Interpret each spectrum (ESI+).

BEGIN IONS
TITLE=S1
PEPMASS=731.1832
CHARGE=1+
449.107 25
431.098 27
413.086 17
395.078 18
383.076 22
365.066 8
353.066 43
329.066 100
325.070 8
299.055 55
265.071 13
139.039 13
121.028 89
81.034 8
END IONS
Likely formula C34H34O18 ([M+H]+, ion C34H35O18+). Likely class: Flavonoids. Confidence 1.00. RT = 2.3 min.
Peak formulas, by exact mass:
81.034: C5H5O+
121.028: C7H5O2+
139.039: C7H7O3+
265.071: C13H13O6+
299.055: C16H11O6+
325.070: C18H13O6+
329.066: C17H13O7+
353.066: C19H13O7+
365.066: C20H13O7+
383.076: C20H15O8+
395.078: C21H15O8+
413.086: C21H17O9+
431.098: C21H19O10+
449.107: C21H21O11+

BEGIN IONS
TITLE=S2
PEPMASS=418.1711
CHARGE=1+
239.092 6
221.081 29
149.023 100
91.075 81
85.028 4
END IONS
Likely formula C18H24O10 ([M+NH4]+, ion C18H28NO10+). Confidence 0.82. RT = 2.4 min.
Peak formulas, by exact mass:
91.075: C4H11O2+
149.023: C8H5O3+
221.081: C12H13O4+
239.092: C12H15O5+

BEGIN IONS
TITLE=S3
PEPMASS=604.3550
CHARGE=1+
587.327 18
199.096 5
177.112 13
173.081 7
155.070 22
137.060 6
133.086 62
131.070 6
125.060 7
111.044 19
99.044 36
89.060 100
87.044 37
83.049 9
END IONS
Likely formula C26H50O14 ([M+NH4]+, ion C26H54NO14+). Confidence 0.97. RT = 2.4 min.
Peak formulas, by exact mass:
83.049: C5H7O+
87.044: C4H7O2+
89.060: C4H9O2+
99.044: C5H7O2+
111.044: C6H7O2+
125.060: C7H9O2+
131.070: C6H11O3+
133.086: C6H13O3+
137.060: C8H9O2+
155.070: C8H11O3+
173.081: C8H13O4+
177.112: C8H17O4+
199.096: C10H15O4+
587.327: C26H51O14+ loss of NH3

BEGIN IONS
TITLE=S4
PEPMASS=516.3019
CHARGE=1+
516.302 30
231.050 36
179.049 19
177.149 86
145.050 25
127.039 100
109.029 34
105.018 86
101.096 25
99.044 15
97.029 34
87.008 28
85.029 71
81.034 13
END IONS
Likely formula C22H42O12 ([M+NH4]+, ion C22H46NO12+). Likely class: Fatty Acyls. Confidence 0.94. RT = 2.3 min.
Peak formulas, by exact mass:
81.034: C5H5O+
85.029: C4H5O2+
87.008: C3H3O3+
97.029: C5H5O2+
99.044: C5H7O2+
101.096: C6H13O+
105.018: C3H5O4+
109.029: C6H5O2+
127.039: C6H7O3+
145.050: C6H9O4+
177.149: C9H21O3+
179.049: C13H7O+
231.050: C9H11O7+
516.302: C22H46NO12+ (precursor)

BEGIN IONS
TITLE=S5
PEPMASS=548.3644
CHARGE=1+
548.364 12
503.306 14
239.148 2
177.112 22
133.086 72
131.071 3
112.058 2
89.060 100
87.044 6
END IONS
Likely formula C24H50O12 ([M+NH4]+, ion C24H54NO12+). Likely class: Organooxygen compounds. Confidence 0.94. RT = 2.3 min.
Possible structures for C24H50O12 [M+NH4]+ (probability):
CCOCCOCCOCCOCCOCCOCCOCCOCCOCCOCCOCCO (in silico) 0.13
none of these 0.87
Peak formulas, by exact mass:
87.044: C4H7O2+
89.060: C4H9O2+
133.086: C6H13O3+
177.112: C8H17O4+
503.306: C22H47O12+ loss of C2H7N
548.364: C24H54NO12+ (precursor)

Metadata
Sample origin: Cucumis melo
Acquired on: Q Exactive
Preparation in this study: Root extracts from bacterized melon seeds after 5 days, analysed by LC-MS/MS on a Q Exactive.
Time: 5 days
Setting: root position: inicio
Treatment: uninoculated control
Material: seed root
Study: Bacterized roots 3
